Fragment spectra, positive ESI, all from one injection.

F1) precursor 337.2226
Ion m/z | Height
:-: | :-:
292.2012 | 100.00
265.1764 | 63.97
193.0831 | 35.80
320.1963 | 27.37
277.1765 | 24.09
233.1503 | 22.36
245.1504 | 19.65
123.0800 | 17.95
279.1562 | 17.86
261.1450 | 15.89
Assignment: C17H29N4O3+ fits the precursor and fragments; [M+H]+ of C17H28N4O3. Structure not assigned. Retention 5.4 min.
Annotated peaks: 320.1963 = C17H26N3O3+ (NH3 lost); 292.2012 = C16H26N3O2+ (CH3NO lost); 279.1562 = C14H21N3O3+•; 277.1765 = C15H23N3O2+•; 265.1764 = C14H23N3O2+•; 245.1504 = C14H19N3O+•; 193.0831 = C9H11N3O2+•; 123.0800 = C8H11O+

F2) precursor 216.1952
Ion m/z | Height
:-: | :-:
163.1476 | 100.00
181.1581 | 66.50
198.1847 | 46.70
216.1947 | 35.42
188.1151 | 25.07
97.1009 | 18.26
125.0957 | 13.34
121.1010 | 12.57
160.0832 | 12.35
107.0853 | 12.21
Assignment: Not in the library, but it fragments like 3-hydroxylauric acid (CCCCCCCCCC(O)CC(=O)O) offset by -0.9840 = +HN -O. So [M+H]+ of C12H25NO2. The formula is firmer than the structure. Retention 5.5 min.
Annotated peaks: 216.1947 = C12H26NO2+ precursor; 198.1847 = C12H24NO+ (H2O lost); 181.1581 = C12H21O+ (H2O + NH3 lost); 163.1476 = C12H19+ (2 H2O + NH3 lost); 121.1010 = C9H13+ (C3H13NO2 lost); 107.0853 = C8H11+ (C4H15NO2 lost); 97.1009 = C7H13+ (C5H13NO2 lost)

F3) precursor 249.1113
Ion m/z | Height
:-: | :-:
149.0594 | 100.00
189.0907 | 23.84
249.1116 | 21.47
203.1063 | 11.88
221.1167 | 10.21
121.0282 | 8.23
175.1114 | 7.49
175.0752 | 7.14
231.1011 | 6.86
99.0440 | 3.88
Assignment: Ion formula C14H17O4+; adduct and structure open. Estimated probability 1.00. Retention 5.6 min.
Annotated peaks: 249.1116 = C14H17O4+ precursor; 231.1011 = C14H15O3+ (H2O lost); 221.1167 = C13H17O3+ (CO lost); 203.1063 = C13H15O2+ (CH2O2 lost); 189.0907 = C12H13O2+ (C2H4O2 lost); 175.1114 = C12H15O+ (C2H2O3 lost); 175.0752 = C11H11O2+ (C3H6O2 lost); 149.0594 = C9H9O2+ (C5H8O2 lost); 121.0282 = C7H5O2+ (C7H12O2 lost)

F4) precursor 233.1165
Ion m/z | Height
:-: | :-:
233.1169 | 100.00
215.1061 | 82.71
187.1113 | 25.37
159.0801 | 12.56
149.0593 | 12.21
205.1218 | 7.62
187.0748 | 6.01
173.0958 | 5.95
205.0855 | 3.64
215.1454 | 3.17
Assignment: Ion formula C14H17O3+; adduct and structure open. Estimated probability 0.99. Retention 6.6 min.
Annotated peaks: 233.1169 = C14H17O3+ precursor; 215.1061 = C14H15O2+ (H2O lost); 205.1218 = C13H17O2+ (CO lost); 205.0855 = C12H13O3+ (C2H4 lost); 187.1113 = C13H15O+ (CH2O2 lost); 187.0748 = C12H11O2+ (C2H6O lost); 173.0958 = C12H13O+ (C2H4O2 lost); 159.0801 = C11H11O+ (C3H6O2 lost); 149.0593 = C9H9O2+ (C5H8O lost)

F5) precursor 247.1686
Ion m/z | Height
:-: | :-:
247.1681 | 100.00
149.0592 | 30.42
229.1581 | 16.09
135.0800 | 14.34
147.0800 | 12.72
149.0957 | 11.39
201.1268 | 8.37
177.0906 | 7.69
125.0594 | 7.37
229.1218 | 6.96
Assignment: Ion formula C16H23O2+; adduct and structure open. Estimated probability 0.92. Retention 6.8 min.
Annotated peaks: 247.1681 = C16H23O2+ precursor; 229.1581 = C16H21O+ (H2O lost); 201.1268 = C14H17O+ (C2H6O lost); 177.0906 = C11H13O2+ (C5H10 lost); 149.0957 = C10H13O+ (C6H10O lost); 149.0592 = C9H9O2+ (C7H14 lost); 147.0800 = C10H11O+ (C6H12O lost); 135.0800 = C9H11O+ (C7H12O lost); 125.0594 = C7H9O2+ (C9H14 lost)

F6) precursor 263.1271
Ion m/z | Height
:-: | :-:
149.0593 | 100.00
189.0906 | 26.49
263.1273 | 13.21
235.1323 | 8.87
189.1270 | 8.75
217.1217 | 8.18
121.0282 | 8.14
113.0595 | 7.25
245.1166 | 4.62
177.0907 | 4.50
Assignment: Ion formula C15H19O4+; adduct and structure open. Estimated probability 1.00. Retention 7.0 min.
Annotated peaks: 263.1273 = C15H19O4+ precursor; 245.1166 = C15H17O3+ (H2O lost); 235.1323 = C14H19O3+ (CO lost); 217.1217 = C14H17O2+ (CH2O2 lost); 189.1270 = C13H17O+ (C2H2O3 lost); 189.0906 = C12H13O2+ (C3H6O2 lost); 177.0907 = C11H13O2+ (C4H6O2 lost); 149.0593 = C9H9O2+ (C6H10O2 lost); 121.0282 = C7H5O2+ (C8H14O2 lost); 113.0595 = C6H9O2+ (C9H10O2 lost)

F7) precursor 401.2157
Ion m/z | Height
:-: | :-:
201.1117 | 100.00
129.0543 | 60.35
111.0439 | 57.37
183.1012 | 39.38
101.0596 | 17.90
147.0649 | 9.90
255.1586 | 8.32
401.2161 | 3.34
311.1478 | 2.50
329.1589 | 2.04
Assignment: Ion formula C20H33O8+; adduct and structure open. Estimated probability 1.00. Retention 7.2 min.
Annotated peaks: 401.2161 = C20H33O8+ precursor; 255.1586 = C14H23O4+ (C6H10O4 lost); 201.1117 = C10H17O4+; 183.1012 = C10H15O3+; 147.0649 = C6H11O4+; 129.0543 = C6H9O3+; 111.0439 = C6H7O2+; 101.0596 = C5H9O2+

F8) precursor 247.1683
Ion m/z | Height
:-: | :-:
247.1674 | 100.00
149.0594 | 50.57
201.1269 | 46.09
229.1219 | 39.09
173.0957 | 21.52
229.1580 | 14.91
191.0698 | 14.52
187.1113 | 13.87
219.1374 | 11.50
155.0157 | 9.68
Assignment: Ion formula C16H23O2+; adduct and structure open. Estimated probability 0.99. Retention 8.0 min.
Annotated peaks: 247.1674 = C16H23O2+ precursor; 229.1580 = C16H21O+ (H2O lost); 219.1374 = C14H19O2+ (C2H4 lost); 201.1269 = C14H17O+ (C2H6O lost); 187.1113 = C13H15O+ (C3H8O lost); 173.0957 = C12H13O+ (C4H10O lost); 149.0594 = C9H9O2+ (C7H14 lost)

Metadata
Organism or sample type: Homo sapiens
Instrument: LTQ Orbitrap Velos
Preparation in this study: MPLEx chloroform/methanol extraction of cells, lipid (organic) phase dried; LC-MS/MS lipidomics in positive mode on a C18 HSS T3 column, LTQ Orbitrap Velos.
Treatment: mock infection (control)
Material: primary lung fibroblasts
Method: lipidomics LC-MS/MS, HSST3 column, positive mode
Time: 24 h
Dataset: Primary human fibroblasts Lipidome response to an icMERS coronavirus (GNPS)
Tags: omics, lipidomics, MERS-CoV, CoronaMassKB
